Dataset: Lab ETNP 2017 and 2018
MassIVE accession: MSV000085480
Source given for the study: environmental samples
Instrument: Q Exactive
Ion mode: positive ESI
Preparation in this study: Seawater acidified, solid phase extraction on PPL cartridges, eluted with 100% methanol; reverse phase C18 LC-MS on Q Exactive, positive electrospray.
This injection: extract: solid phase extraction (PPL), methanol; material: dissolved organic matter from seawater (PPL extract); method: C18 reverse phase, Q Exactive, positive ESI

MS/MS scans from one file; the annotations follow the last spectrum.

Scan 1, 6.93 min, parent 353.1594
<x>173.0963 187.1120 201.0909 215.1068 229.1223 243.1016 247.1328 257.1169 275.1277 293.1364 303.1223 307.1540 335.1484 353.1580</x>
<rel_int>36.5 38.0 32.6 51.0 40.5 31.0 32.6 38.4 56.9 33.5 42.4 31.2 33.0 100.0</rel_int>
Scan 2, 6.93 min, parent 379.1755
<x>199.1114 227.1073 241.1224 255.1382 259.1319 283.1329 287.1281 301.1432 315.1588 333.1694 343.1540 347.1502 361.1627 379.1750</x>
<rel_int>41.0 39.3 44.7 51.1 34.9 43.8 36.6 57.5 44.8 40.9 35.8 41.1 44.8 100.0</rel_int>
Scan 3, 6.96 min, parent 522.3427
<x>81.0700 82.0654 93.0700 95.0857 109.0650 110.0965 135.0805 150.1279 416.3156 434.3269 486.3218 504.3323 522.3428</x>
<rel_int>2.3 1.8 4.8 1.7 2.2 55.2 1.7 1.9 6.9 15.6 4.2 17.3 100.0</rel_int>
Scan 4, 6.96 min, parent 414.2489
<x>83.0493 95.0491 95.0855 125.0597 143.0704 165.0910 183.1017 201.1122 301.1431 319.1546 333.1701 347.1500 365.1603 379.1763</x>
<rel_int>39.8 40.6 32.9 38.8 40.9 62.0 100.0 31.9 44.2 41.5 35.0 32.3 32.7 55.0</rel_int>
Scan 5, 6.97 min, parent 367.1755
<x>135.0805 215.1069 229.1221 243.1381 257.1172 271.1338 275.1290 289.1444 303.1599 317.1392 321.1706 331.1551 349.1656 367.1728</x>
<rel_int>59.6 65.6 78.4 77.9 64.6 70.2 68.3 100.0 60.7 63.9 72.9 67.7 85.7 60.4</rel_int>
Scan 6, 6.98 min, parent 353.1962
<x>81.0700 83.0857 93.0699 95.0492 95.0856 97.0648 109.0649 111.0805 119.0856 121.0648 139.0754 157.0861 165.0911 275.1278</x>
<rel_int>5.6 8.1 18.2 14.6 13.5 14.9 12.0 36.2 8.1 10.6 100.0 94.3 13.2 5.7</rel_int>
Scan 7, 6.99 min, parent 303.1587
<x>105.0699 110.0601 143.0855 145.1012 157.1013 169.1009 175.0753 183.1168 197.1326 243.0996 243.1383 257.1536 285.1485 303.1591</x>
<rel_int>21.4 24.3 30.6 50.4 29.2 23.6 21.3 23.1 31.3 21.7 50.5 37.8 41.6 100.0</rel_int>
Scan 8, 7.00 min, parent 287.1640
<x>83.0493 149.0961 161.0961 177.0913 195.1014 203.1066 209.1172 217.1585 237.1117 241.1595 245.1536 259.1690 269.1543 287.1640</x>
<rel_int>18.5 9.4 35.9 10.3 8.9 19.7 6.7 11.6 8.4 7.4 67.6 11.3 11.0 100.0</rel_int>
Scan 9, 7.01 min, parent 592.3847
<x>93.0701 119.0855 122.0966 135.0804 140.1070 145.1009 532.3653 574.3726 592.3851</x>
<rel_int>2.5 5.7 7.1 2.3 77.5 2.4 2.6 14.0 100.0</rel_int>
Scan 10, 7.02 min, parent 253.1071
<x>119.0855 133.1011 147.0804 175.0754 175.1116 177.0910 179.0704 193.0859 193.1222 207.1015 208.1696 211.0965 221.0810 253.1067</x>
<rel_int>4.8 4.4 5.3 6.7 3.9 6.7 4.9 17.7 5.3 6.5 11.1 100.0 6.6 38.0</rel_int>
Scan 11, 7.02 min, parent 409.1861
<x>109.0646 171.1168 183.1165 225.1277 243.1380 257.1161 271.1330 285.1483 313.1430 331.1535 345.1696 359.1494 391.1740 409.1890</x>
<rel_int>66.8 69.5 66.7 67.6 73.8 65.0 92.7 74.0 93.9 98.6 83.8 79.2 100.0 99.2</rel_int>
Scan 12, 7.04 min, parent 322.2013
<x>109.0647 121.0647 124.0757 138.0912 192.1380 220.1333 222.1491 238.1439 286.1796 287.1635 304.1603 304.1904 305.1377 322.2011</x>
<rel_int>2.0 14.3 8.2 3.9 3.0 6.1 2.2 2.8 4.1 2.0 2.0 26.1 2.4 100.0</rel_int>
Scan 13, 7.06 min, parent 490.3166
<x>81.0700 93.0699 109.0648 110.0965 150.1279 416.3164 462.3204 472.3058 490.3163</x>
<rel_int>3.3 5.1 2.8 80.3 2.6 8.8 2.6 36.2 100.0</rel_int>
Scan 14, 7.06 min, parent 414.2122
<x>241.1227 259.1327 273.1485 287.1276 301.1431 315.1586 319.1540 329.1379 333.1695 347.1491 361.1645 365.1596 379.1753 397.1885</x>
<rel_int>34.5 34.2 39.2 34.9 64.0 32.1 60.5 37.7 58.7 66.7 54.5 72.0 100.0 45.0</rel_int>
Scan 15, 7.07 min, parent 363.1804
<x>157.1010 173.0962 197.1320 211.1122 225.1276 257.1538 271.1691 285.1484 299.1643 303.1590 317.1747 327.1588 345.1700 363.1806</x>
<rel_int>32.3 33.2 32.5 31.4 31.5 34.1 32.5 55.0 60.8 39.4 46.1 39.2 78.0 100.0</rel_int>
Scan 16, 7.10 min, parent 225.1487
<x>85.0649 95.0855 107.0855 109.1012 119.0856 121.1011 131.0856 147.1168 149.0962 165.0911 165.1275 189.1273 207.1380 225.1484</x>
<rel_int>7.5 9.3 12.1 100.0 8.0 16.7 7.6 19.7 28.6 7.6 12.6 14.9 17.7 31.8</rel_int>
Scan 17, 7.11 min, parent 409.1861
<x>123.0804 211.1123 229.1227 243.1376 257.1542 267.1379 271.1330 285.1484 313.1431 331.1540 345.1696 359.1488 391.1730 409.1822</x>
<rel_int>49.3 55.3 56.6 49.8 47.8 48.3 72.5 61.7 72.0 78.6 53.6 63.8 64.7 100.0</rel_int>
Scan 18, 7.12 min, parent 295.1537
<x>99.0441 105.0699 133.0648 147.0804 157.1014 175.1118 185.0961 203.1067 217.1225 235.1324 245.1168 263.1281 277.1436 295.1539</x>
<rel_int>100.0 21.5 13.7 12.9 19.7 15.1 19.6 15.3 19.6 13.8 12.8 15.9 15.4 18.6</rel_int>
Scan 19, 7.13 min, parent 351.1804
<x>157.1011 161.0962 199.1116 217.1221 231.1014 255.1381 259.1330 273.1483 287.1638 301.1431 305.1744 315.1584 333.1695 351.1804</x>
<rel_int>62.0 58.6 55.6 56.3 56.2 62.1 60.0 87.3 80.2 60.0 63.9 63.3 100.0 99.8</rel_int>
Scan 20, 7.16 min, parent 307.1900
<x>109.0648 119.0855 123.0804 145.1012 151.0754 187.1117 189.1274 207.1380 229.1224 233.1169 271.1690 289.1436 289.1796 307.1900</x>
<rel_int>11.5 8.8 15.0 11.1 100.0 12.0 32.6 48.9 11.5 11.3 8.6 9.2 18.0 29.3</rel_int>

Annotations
1 (353.1594): Ion C18H25O7+, likely [M+H]+ of C18H24O7; structure open.
Peak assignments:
  353.1580 C18H25O7+ (precursor)
  335.1484 C18H23O6+
  307.1540 C17H23O5+
  303.1223 C17H19O5+
  275.1277 C16H19O4+
  257.1169 C16H17O3+
  247.1328 C15H19O3+
  243.1016 C15H15O3+
  229.1223 C15H17O2+
  215.1068 C14H15O2+
  201.0909 C13H13O2+
  187.1120 C13H15O+
  173.0963 C12H13O+
2 (379.1755): Ion C20H27O7+, likely [M+H]+ of C20H26O7; structure open.
Peak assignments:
  379.1750 C20H27O7+ (precursor)
  347.1502 C19H23O6+
  343.1540 C20H23O5+
  333.1694 C19H25O5+
  315.1588 C19H23O4+
  301.1432 C18H21O4+
  287.1281 C17H19O4+
  283.1329 C18H19O3+
  259.1319 C16H19O3+
  255.1382 C17H19O2+
  241.1224 C16H17O2+
  227.1073 C15H15O2+
  199.1114 C14H15O+
3 (522.3427): Composition C29H48NO7+; not identified further.
Peak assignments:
  522.3428 C29H48NO7+ (precursor)
  504.3323 C29H46NO6+
  486.3218 C29H44NO5+
  434.3269 C26H44NO4+
  416.3156 C26H42NO3+
  110.0965 C7H12N+
  93.0700 C7H9+
  81.0700 C6H9+
4 (414.2489): Composition C21H36NO7+; not identified further.
Peak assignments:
  333.1701 C19H25O5+
  319.1546 C18H23O5+
  301.1431 C18H21O4+
  201.1122 C10H17O4+
  183.1017 C10H15O3+
  165.0910 C10H13O2+
  143.0704 C7H11O3+
  125.0597 C7H9O2+
  95.0855 C7H11+
  95.0491 C6H7O+
  83.0493 C5H7O+
5 (367.1755): Unassigned.
6 (353.1962): Composition C19H29O6+; not identified further.
Peak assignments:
  275.1278 C16H19O4+
  165.0911 C10H13O2+
  157.0861 C8H13O3+
  139.0754 C8H11O2+
  121.0648 C8H9O+
  119.0856 C9H11+
  111.0805 C7H11O+
  109.0649 C7H9O+
  97.0648 C6H9O+
  95.0856 C7H11+
  95.0492 C6H7O+
  93.0699 C7H9+
  83.0857 C6H11+
  81.0700 C6H9+
7 (303.1587): Composition C18H23O4+; not identified further.
Peak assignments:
  303.1591 C18H23O4+ (precursor)
  285.1485 C18H21O3+
  257.1536 C17H21O2+
  243.1383 C16H19O2+
  197.1326 C15H17+
  183.1168 C14H15+
  175.0753 C11H11O2+
  169.1009 C13H13+
  157.1013 C12H13+
  145.1012 C11H13+
  143.0855 C11H11+
  105.0699 C8H9+
8 (287.1640): Composition C18H23O3+; not identified further.
Peak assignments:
  287.1640 C18H23O3+ (precursor)
  269.1543 C18H21O2+
  259.1690 C17H23O2+
  245.1536 C16H21O2+
  241.1595 C17H21O+
  217.1585 C15H21O+
  209.1172 C12H17O3+
  203.1066 C13H15O2+
  195.1014 C11H15O3+
  177.0913 C11H13O2+
  161.0961 C11H13O+
  149.0961 C10H13O+
  83.0493 C5H7O+
9 (592.3847): Composition C33H54NO8+; not identified further.
Peak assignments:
  592.3851 C33H54NO8+ (precursor)
  574.3726 C33H52NO7+
  140.1070 C8H14NO+
  122.0966 C8H12N+
  119.0855 C9H11+
10 (253.1071): Composition C13H17O5+; not identified further.
Peak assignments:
  253.1067 C13H17O5+ (precursor)
  221.0810 C12H13O4+
  211.0965 C11H15O4+
  207.1015 C12H15O3+
  193.0859 C11H13O3+
  179.0704 C10H11O3+
  177.0910 C11H13O2+
  175.0754 C11H11O2+
  147.0804 C10H11O+
  133.1011 C10H13+
  119.0855 C9H11+
11 (409.1861): No confident match or formula.
12 (322.2013): Composition C18H28NO4+; not identified further.
Peak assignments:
  322.2011 C18H28NO4+ (precursor)
  304.1904 C18H26NO3+
  287.1635 C18H23O3+
  286.1796 C18H24NO2+
  238.1439 C13H20NO3+
  222.1491 C13H20NO2+
  220.1333 C13H18NO2+
  192.1380 C12H18NO+
  138.0912 C8H12NO+
  124.0757 C7H10NO+
  121.0647 C8H9O+
  109.0647 C7H9O+
13 (490.3166): Composition C28H44NO6+; not identified further.
Peak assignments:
  490.3163 C28H44NO6+ (precursor)
  472.3058 C28H42NO5+
  416.3164 C26H42NO3+
  110.0965 C7H12N+
  93.0699 C7H9+
  81.0700 C6H9+
14 (414.2122): Ion C20H32NO8+, likely [M+NH4]+ of C20H28O8; structure open.
Peak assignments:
  379.1753 C20H27O7+
  365.1596 C19H25O7+
  361.1645 C20H25O6+
  347.1491 C19H23O6+
  333.1695 C19H25O5+
  329.1379 C19H21O5+
  319.1540 C18H23O5+
  315.1586 C19H23O4+
  301.1431 C18H21O4+
  287.1276 C17H19O4+
  273.1485 C17H21O3+
15 (363.1804): Composition C20H27O6+; not identified further.
Peak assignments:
  363.1806 C20H27O6+ (precursor)
  345.1700 C20H25O5+
  327.1588 C20H23O4+
  317.1747 C19H25O4+
  303.1590 C18H23O4+
  299.1643 C19H23O3+
  285.1484 C18H21O3+
  271.1691 C18H23O2+
  257.1538 C17H21O2+
  225.1276 C16H17O+
  211.1122 C15H15O+
  197.1320 C15H17+
  173.0962 C12H13O+
  157.1010 C12H13+
16 (225.1487): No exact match. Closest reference: 7-methylidene-10-oxo-4-propan-2-ylundec-5-enoic acid, C=C(C=CC(CCC(=O)O)C(C)C)CCC(C)=O ([M+H]+ 253.1798), shifted by -28.0313 (-C2H4). Likely C13H20O3, observed as [M+H]+. The link is tentative.
Peak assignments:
  225.1484 C13H21O3+ (precursor)
  207.1380 C13H19O2+
  189.1273 C13H17O+
  165.1275 C11H17O+
  165.0911 C10H13O2+
  149.0962 C10H13O+
  147.1168 C11H15+
  131.0856 C10H11+
  121.1011 C9H13+
  119.0856 C9H11+
  109.1012 C8H13+
  107.0855 C8H11+
  95.0855 C7H11+
  85.0649 C5H9O+
17 (409.1861): No confident match or formula.
18 (295.1537): Ion C16H23O5+, likely [M+H]+ of C16H22O5; structure open.
Peak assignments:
  295.1539 C16H23O5+ (precursor)
  277.1436 C16H21O4+
  263.1281 C15H19O4+
  245.1168 C15H17O3+
  235.1324 C14H19O3+
  217.1225 C14H17O2+
  203.1067 C13H15O2+
  185.0961 C13H13O+
  175.1118 C12H15O+
  157.1014 C12H13+
  147.0804 C10H11O+
  133.0648 C9H9O+
  105.0699 C8H9+
  99.0441 C5H7O2+
19 (351.1804): Composition C19H27O6+; not identified further.
Peak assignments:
  351.1804 C19H27O6+ (precursor)
  333.1695 C19H25O5+
  315.1584 C19H23O4+
  305.1744 C18H25O4+
  301.1431 C18H21O4+
  287.1638 C18H23O3+
  273.1483 C17H21O3+
  259.1330 C16H19O3+
  255.1381 C17H19O2+
  231.1014 C14H15O3+
  217.1221 C14H17O2+
  199.1116 C14H15O+
  161.0962 C11H13O+
  157.1011 C12H13+
20 (307.1900): Composition C18H27O4+; not identified further.
Peak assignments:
  307.1900 C18H27O4+ (precursor)
  289.1796 C18H25O3+
  271.1690 C18H23O2+
  233.1169 C14H17O3+
  229.1224 C15H17O2+
  207.1380 C13H19O2+
  189.1274 C13H17O+
  187.1117 C13H15O+
  151.0754 C9H11O2+
  145.1012 C11H13+
  123.0804 C8H11O+
  119.0855 C9H11+
  109.0648 C7H9O+
